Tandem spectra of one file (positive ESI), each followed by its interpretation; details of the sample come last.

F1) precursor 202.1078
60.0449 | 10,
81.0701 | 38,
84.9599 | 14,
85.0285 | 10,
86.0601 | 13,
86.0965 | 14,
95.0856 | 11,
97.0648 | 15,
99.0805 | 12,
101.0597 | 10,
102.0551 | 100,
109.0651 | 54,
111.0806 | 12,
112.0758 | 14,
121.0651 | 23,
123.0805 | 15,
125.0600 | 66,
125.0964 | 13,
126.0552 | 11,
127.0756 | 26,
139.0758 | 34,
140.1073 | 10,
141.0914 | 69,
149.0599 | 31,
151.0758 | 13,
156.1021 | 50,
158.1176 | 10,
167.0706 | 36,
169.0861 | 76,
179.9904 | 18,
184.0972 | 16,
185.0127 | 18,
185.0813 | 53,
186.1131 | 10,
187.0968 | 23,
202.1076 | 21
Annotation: Composition C9H16NO4+; not identified further. (p = 0.98). Eluted at 1.0 min.
Fragment ions: 202.1076: C9H16NO4+ precursor; 185.0813: C9H13O4+; 184.0972: C9H14NO3+; 167.0706: C9H11O3+; 158.1176: C8H16NO2+; 156.1021: C8H14NO2+; 149.0599: C9H9O2+; 141.0914: C8H13O2+; 139.0758: C8H11O2+; 127.0756: C7H11O2+; 125.0964: C8H13O+; 125.0600: C7H9O2+; 123.0805: C8H11O+; 121.0651: C8H9O+; 111.0806: C7H11O+; 109.0651: C7H9O+; 101.0597: C5H9O2+; 99.0805: C6H11O+; 97.0648: C6H9O+; 95.0856: C7H11+; 85.0285: C4H5O2+; 81.0701: C6H9+

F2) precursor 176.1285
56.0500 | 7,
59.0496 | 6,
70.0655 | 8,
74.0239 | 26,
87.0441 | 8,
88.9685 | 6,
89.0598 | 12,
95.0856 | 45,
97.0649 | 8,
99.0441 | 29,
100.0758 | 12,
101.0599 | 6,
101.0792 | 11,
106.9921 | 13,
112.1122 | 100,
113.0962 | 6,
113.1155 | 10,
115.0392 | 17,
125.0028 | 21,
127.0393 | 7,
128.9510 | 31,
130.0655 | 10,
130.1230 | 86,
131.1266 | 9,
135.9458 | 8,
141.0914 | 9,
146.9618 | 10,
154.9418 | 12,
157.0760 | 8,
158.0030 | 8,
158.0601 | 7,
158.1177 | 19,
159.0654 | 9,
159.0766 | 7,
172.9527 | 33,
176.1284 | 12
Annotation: C8H18NO3+; most likely C8H17NO3 as [M+H]+. No structure assigned. Class: Carboxylic acids and derivatives. (p = 0.97). Eluted at 1.0 min.
Chance of each structure for C8H17NO3 [M+H]+: 2-amino-3-hydroxyoctanoic acid, CCCCCC(O)C(N)C(=O)O (0.26); not listed (0.74)
Fragment ions: 176.1284: C8H18NO3+ precursor; 158.1177: C8H16NO2+; 141.0914: C8H13O2+; 130.1230: C7H16NO+; 113.0962: C7H13O+; 112.1122: C7H14N+; 101.0599: C5H9O2+; 100.0758: C5H10NO+; 99.0441: C5H7O2+; 97.0649: C6H9O+; 95.0856: C7H11+; 89.0598: C4H9O2+; 87.0441: C4H7O2+; 74.0239: C2H4NO2+; 70.0655: C4H8N+; 59.0496: C3H7O+; 56.0500: C3H6N+

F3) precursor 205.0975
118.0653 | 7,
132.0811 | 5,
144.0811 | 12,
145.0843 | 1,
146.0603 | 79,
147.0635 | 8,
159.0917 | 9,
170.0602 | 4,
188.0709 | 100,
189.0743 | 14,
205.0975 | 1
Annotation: [M+H]+ of Tryptophan (C11H12N2O2); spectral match. C(c1c[nH]c2ccccc12)C(N)C(=O)O Ambiguous: O=C(O)CNCc1c[nH]c2ccccc12 fits too. Class: Organoheterocyclic compounds > Indoles and derivatives. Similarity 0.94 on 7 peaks. Eluted at 1.0 min.
Fragment ions: 205.0975: C11H13N2O2+ precursor; 188.0709: C11H10NO2+; 170.0602: C11H8NO+; 159.0917: C10H11N2+; 146.0603: C9H8NO+; 144.0811: C10H10N+; 132.0811: C9H10N+; 118.0653: C8H8N+

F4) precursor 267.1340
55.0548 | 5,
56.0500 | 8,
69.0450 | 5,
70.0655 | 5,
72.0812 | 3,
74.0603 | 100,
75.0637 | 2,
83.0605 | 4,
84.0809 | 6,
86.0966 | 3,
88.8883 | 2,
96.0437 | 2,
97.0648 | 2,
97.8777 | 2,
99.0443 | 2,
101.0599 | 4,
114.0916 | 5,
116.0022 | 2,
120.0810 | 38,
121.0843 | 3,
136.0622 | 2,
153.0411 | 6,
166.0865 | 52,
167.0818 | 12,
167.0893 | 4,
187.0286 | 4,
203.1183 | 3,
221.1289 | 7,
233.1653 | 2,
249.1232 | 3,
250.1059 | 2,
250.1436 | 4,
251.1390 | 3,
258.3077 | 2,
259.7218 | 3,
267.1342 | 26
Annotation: Tentative: H-Thr-Phe-OH (C13H18N2O4, [M+H]+), CC(O)C(N)C(=O)NC(Cc1ccccc1)C(=O)O, or a close isomer. (Carboxylic acids and derivatives). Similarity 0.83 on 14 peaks. Eluted at 1.0 min.
Fragment ions: 267.1342: C13H19N2O4+ precursor; 249.1232: C13H17N2O3+; 221.1289: C12H17N2O2+; 203.1183: C12H15N2O+; 166.0865: C9H12NO2+; 120.0810: C8H10N+; 86.0966: C5H12N+; 84.0809: C5H10N+; 74.0603: C3H8NO+; 72.0812: C4H10N+; 70.0655: C4H8N+; 56.0500: C3H6N+

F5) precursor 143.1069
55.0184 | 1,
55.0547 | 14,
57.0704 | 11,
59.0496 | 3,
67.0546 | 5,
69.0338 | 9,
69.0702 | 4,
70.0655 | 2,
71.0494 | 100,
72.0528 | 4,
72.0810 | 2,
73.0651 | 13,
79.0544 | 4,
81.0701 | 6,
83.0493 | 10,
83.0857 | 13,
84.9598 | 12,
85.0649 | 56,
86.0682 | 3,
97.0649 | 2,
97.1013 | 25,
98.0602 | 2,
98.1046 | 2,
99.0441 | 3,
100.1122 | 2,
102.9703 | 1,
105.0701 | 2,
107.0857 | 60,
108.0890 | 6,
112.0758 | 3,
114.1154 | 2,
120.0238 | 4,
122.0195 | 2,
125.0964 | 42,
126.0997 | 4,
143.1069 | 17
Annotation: C8H15O2+; most likely C8H14O2 as [M+H]+. No structure assigned. (p = 0.89). Eluted at 1.0 min.
Fragment ions: 143.1069: C8H15O2+ precursor; 125.0964: C8H13O+; 107.0857: C8H11+; 97.1013: C7H13+; 85.0649: C5H9O+; 83.0857: C6H11+; 83.0493: C5H7O+; 81.0701: C6H9+; 79.0544: C6H7+; 73.0651: C4H9O+; 71.0494: C4H7O+; 69.0702: C5H9+; 69.0338: C4H5O+; 67.0546: C5H7+; 57.0704: C4H9+; 55.0547: C4H7+

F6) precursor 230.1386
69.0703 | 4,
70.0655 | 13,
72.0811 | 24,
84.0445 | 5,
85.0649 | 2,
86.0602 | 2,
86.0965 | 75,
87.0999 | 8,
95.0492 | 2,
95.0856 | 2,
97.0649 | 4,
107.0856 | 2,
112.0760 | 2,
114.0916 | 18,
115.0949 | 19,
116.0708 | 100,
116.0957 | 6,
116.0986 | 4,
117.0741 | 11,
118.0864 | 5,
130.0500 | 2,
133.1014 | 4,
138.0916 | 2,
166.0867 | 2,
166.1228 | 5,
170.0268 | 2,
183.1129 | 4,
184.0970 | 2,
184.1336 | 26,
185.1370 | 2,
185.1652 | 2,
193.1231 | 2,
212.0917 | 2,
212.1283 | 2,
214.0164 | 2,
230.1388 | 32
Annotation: C11H20NO4+; most likely C11H19NO4 as [M+H]+. No structure assigned. Class: Carboxylic acids and derivatives. (p = 0.95). Eluted at 1.1 min.
Fragment ions: 230.1388: C11H20NO4+ precursor; 184.1336: C10H18NO2+; 166.1228: C10H16NO+; 133.1014: C10H13+; 118.0864: C5H12NO2+; 116.0708: C5H10NO2+; 114.0916: C6H12NO+; 86.0965: C5H12N+; 84.0445: C4H6NO+; 72.0811: C4H10N+; 70.0655: C4H8N+

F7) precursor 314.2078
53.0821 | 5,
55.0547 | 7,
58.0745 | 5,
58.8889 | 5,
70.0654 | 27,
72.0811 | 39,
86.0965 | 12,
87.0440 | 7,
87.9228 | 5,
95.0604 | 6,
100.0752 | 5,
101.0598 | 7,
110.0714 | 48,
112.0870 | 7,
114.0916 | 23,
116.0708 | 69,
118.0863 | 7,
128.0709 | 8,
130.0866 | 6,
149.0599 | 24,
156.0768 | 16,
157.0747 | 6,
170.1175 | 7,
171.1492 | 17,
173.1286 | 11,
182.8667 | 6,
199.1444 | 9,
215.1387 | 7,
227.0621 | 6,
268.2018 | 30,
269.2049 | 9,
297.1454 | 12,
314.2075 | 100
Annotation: C15H28N3O4+; most likely C15H27N3O4 as [M+H]+. No structure assigned. (p = 0.96). Eluted at 1.1 min.
Chance of each structure for C15H27N3O4 [M+H]+: Val-Val-Pro, CC(C)C(N)C(=O)NC(C(=O)N1CCCC1C(=O)O)C(C)C (0.38); not listed (0.62)
Fragment ions: 314.2075: C15H28N3O4+ precursor; 268.2018: C14H26N3O2+; 215.1387: C10H19N2O3+; 199.1444: C10H19N2O2+; 173.1286: C8H17N2O2+; 171.1492: C9H19N2O+; 170.1175: C9H16NO2+; 156.0768: C6H10N3O2+; 149.0599: C9H9O2+; 130.0866: C6H12NO2+; 128.0709: C6H10NO2+; 118.0863: C5H12NO2+; 116.0708: C5H10NO2+; 114.0916: C6H12NO+; 112.0870: C5H10N3+; 110.0714: C5H8N3+; 101.0598: C5H9O2+; 100.0752: C5H10NO+; 95.0604: C5H7N2+; 87.0440: C4H7O2+; 86.0965: C5H12N+; 72.0811: C4H10N+; 70.0654: C4H8N+; 55.0547: C4H7+

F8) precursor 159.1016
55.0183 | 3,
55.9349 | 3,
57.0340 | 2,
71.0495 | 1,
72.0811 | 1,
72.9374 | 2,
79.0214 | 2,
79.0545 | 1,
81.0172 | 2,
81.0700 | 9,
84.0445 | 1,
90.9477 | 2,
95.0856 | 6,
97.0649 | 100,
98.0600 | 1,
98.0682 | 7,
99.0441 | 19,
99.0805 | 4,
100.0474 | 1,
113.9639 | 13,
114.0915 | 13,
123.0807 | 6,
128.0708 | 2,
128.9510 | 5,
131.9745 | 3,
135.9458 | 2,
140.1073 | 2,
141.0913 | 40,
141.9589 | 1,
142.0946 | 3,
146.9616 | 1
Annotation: C8H15O3+; most likely C8H14O3 as [M+H]+. No structure assigned. (p = 0.91). Eluted at 1.1 min.
Fragment ions: 141.0913: C8H13O2+; 123.0807: C8H11O+; 99.0441: C5H7O2+; 97.0649: C6H9O+; 95.0856: C7H11+; 81.0700: C6H9+

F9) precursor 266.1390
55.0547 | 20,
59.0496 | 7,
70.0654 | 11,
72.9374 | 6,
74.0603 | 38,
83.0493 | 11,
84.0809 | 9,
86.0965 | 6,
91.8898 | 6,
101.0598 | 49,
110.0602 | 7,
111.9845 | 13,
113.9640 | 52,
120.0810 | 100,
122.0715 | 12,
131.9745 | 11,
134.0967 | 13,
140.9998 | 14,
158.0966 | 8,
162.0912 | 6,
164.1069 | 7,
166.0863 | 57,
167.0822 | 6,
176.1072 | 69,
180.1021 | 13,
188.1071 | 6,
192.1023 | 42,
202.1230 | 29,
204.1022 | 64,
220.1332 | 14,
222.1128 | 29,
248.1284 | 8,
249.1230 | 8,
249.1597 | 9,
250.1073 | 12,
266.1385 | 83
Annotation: Composition C14H20NO4+; not identified further. Class: Carboxylic acids and derivatives. (p = 0.99). Eluted at 1.1 min.
Fragment ions: 266.1385: C14H20NO4+ precursor; 250.1073: C13H16NO4+; 248.1284: C14H18NO3+; 222.1128: C12H16NO3+; 220.1332: C13H18NO2+; 204.1022: C12H14NO2+; 202.1230: C13H16NO+; 192.1023: C11H14NO2+; 188.1071: C12H14NO+; 180.1021: C10H14NO2+; 176.1072: C11H14NO+; 166.0863: C9H12NO2+; 164.1069: C10H14NO+; 162.0912: C10H12NO+; 158.0966: C11H12N+; 134.0967: C9H12N+; 120.0810: C8H10N+; 110.0602: C6H8NO+; 101.0598: C5H9O2+; 86.0965: C5H12N+; 84.0809: C5H10N+; 83.0493: C5H7O+; 74.0603: C3H8NO+; 70.0654: C4H8N+; 59.0496: C3H7O+; 55.0547: C4H7+

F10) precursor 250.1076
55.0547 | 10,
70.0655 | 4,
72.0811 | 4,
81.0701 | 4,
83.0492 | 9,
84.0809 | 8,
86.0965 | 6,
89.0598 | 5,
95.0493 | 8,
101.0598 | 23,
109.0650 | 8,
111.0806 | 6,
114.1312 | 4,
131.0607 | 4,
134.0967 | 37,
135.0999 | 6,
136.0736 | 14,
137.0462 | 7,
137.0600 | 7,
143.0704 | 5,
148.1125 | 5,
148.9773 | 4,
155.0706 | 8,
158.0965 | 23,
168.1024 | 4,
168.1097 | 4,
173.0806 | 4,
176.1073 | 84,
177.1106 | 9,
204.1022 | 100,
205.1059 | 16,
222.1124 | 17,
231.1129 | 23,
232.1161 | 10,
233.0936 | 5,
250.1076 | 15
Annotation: Composition C13H16NO4+; not identified further. (p = 1.00). Eluted at 1.2 min.
Fragment ions: 250.1076: C13H16NO4+ precursor; 222.1124: C12H16NO3+; 204.1022: C12H14NO2+; 176.1073: C11H14NO+; 173.0806: C8H13O4+; 168.1024: C9H14NO2+; 158.0965: C11H12N+; 155.0706: C8H11O3+; 148.1125: C10H14N+; 143.0704: C7H11O3+; 137.0600: C8H9O2+; 134.0967: C9H12N+; 111.0806: C7H11O+; 109.0650: C7H9O+; 101.0598: C5H9O2+; 95.0493: C6H7O+; 89.0598: C4H9O2+; 86.0965: C5H12N+; 84.0809: C5H10N+; 83.0492: C5H7O+; 81.0701: C6H9+; 72.0811: C4H10N+; 55.0547: C4H7+

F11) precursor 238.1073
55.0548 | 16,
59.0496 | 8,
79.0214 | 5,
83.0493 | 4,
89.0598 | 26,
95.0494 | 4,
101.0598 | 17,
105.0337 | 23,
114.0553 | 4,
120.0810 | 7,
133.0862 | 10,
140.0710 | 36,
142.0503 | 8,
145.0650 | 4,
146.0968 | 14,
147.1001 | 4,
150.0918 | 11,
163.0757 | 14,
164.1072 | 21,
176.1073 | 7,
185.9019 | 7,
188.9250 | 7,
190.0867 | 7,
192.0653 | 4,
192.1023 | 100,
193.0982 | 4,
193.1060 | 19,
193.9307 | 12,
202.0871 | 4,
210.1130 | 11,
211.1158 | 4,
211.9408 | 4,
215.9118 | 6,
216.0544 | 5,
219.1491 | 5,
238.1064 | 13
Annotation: C12H16NO4+; most likely C12H15NO4 as [M+H]+. No structure assigned. (p = 0.91). Eluted at 1.2 min.
Fragment ions: 238.1064: C12H16NO4+ precursor; 210.1130: C11H16NO3+; 192.1023: C11H14NO2+; 190.0867: C11H12NO2+; 176.1073: C11H14NO+; 164.1072: C10H14NO+; 163.0757: C10H11O2+; 150.0918: C9H12NO+; 146.0968: C10H12N+; 145.0650: C10H9O+; 142.0503: C6H8NO3+; 140.0710: C7H10NO2+; 133.0862: C6H13O3+; 120.0810: C8H10N+; 114.0553: C5H8NO2+; 105.0337: C7H5O+; 101.0598: C5H9O2+; 89.0598: C4H9O2+; 59.0496: C3H7O+; 55.0548: C4H7+

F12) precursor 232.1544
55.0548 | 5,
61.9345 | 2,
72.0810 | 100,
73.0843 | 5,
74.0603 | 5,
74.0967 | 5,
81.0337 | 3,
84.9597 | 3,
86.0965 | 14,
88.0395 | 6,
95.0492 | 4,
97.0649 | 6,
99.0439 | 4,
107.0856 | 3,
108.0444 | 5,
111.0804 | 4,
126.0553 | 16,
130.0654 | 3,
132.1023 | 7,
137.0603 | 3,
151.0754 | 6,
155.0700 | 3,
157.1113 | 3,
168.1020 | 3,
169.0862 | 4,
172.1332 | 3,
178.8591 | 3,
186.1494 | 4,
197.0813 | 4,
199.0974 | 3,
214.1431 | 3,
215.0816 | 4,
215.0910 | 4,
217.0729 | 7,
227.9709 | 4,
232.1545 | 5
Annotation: Composition C11H22NO4+; not identified further. Class: Carboxylic acids and derivatives. (p = 1.00). Eluted at 1.2 min.
Fragment ions: 232.1545: C11H22NO4+ precursor; 186.1494: C10H20NO2+; 169.0862: C9H13O3+; 151.0754: C9H11O2+; 132.1023: C6H14NO2+; 126.0553: C6H8NO2+; 111.0804: C7H11O+; 108.0444: C6H6NO+; 97.0649: C6H9O+; 95.0492: C6H7O+; 88.0395: C3H6NO2+; 86.0965: C5H12N+; 74.0967: C4H12N+; 74.0603: C3H8NO+; 72.0810: C4H10N+; 55.0548: C4H7+

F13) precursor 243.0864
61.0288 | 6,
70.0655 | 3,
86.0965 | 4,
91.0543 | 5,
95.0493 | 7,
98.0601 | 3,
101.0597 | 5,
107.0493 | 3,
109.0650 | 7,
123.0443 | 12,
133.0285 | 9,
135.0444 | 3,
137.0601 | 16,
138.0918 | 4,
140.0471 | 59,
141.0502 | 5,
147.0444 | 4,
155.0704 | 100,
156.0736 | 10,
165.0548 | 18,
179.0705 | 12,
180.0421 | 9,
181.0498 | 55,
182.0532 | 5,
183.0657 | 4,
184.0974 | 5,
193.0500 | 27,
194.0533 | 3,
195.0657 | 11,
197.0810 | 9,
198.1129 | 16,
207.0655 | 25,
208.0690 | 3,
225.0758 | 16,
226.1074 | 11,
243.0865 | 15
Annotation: C11H15O6+; most likely C11H14O6 as [M+H]+. No structure assigned. Class: Organooxygen compounds. (p = 0.97). Eluted at 1.2 min.
Chance of each structure for C11H14O6 [M+H]+: 2,3-dihydroxy-1-(4-hydroxy-3,5-dimethoxyphenyl)propan-1-one, COc1cc(C(=O)C(O)CO)cc(OC)c1O (0.44); not listed (0.56)
Fragment ions: 243.0865: C11H15O6+ precursor; 225.0758: C11H13O5+; 207.0655: C11H11O4+; 197.0810: C10H13O4+; 195.0657: C10H11O4+; 193.0500: C10H9O4+; 183.0657: C9H11O4+; 181.0498: C9H9O4+; 179.0705: C10H11O3+; 165.0548: C9H9O3+; 155.0704: C8H11O3+; 147.0444: C9H7O2+; 140.0471: C7H8O3+•; 137.0601: C8H9O2+; 133.0285: C8H5O2+; 123.0443: C7H7O2+; 109.0650: C7H9O+; 101.0597: C5H9O2+; 95.0493: C6H7O+; 91.0543: C7H7+; 61.0288: C2H5O2+

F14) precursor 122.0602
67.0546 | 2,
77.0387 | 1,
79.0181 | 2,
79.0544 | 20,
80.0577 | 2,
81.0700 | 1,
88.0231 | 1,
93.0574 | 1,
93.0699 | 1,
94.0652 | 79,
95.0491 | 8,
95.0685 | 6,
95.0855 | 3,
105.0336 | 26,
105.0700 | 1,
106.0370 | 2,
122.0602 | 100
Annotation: Composition C7H8NO+; not identified further. (p = 1.00). Eluted at 1.3 min.
Fragment ions: 122.0602: C7H8NO+ precursor; 105.0336: C7H5O+; 95.0491: C6H7O+; 94.0652: C6H8N+; 79.0544: C6H7+

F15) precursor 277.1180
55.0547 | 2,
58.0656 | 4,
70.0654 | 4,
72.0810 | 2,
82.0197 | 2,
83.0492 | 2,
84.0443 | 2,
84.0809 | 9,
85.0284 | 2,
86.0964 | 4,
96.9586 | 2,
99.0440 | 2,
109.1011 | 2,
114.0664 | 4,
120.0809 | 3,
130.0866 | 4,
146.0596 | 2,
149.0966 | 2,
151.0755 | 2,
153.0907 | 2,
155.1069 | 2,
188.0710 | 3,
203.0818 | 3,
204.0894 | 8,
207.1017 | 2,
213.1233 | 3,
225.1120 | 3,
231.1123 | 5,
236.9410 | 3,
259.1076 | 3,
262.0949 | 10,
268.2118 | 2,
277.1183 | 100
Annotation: C14H17N2O4+; most likely C14H16N2O4 as [M+H]+. No structure assigned. (p = 0.85). Eluted at 1.3 min.
Fragment ions: 277.1183: C14H17N2O4+ precursor; 262.0949: C13H14N2O4+•; 259.1076: C14H15N2O3+; 231.1123: C13H15N2O2+; 207.1017: C12H15O3+; 204.0894: C11H12N2O2+•; 203.0818: C11H11N2O2+; 188.0710: C11H10NO2+; 153.0907: C9H13O2+; 151.0755: C9H11O2+; 149.0966: C10H13O+; 146.0596: C9H8NO+; 130.0866: C6H12NO2+; 120.0809: C8H10N+; 109.1011: C8H13+; 99.0440: C5H7O2+; 86.0964: C5H12N+; 85.0284: C4H5O2+; 84.0809: C5H10N+; 84.0443: C4H6NO+; 83.0492: C5H7O+; 72.0810: C4H10N+; 70.0654: C4H8N+; 58.0656: C3H8N+; 55.0547: C4H7+

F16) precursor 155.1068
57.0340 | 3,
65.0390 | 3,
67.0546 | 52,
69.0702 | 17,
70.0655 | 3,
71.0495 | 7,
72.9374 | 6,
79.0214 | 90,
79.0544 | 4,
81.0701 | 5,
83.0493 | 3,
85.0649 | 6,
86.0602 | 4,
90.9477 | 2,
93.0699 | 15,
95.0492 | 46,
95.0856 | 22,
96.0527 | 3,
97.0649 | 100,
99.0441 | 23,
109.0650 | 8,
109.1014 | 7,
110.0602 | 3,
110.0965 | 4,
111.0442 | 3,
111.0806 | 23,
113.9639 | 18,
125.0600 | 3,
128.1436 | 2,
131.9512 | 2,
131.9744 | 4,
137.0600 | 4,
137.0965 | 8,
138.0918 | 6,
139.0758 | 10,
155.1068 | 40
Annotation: C9H15O2+; most likely C9H14O2 as [M+H]+. No structure assigned. (p = 0.94). Eluted at 1.3 min.
Fragment ions: 155.1068: C9H15O2+ precursor; 139.0758: C8H11O2+; 137.0965: C9H13O+; 111.0806: C7H11O+; 109.1014: C8H13+; 109.0650: C7H9O+; 99.0441: C5H7O2+; 97.0649: C6H9O+; 95.0856: C7H11+; 95.0492: C6H7O+; 93.0699: C7H9+; 85.0649: C5H9O+; 81.0701: C6H9+; 79.0544: C6H7+; 71.0495: C4H7O+; 69.0702: C5H9+; 67.0546: C5H7+

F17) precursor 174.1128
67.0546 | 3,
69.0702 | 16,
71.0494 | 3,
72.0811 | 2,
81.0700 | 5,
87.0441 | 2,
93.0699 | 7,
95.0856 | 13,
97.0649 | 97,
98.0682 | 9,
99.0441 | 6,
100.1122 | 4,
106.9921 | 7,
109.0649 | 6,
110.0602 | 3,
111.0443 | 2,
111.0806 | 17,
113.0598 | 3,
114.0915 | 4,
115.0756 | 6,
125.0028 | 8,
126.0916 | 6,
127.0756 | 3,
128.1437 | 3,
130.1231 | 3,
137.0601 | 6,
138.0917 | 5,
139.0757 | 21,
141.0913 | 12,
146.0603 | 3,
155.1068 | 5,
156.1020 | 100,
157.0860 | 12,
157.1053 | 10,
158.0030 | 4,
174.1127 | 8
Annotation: Composition C8H16NO3+; not identified further. (p = 0.94). Eluted at 1.3 min.
Fragment ions: 174.1127: C8H16NO3+ precursor; 157.0860: C8H13O3+; 156.1020: C8H14NO2+; 139.0757: C8H11O2+; 138.0917: C8H12NO+; 126.0916: C7H12NO+; 115.0756: C6H11O2+; 111.0806: C7H11O+; 109.0649: C7H9O+; 99.0441: C5H7O2+; 97.0649: C6H9O+; 95.0856: C7H11+; 93.0699: C7H9+; 81.0700: C6H9+; 69.0702: C5H9+

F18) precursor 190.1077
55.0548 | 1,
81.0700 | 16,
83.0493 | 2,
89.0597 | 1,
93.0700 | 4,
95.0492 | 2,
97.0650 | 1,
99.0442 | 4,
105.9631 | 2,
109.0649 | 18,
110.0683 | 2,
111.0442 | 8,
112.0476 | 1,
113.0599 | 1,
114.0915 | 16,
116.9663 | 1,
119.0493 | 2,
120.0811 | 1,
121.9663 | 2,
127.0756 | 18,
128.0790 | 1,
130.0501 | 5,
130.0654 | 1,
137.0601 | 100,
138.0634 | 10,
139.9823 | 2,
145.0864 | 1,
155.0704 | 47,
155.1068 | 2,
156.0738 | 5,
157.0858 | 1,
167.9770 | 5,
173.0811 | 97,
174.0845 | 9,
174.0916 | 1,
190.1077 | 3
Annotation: Composition C8H16NO4+; not identified further. (p = 1.00). Eluted at 1.4 min.
Fragment ions: 190.1077: C8H16NO4+ precursor; 173.0811: C8H13O4+; 155.0704: C8H11O3+; 137.0601: C8H9O2+; 127.0756: C7H11O2+; 111.0442: C6H7O2+; 109.0649: C7H9O+; 81.0700: C6H9+

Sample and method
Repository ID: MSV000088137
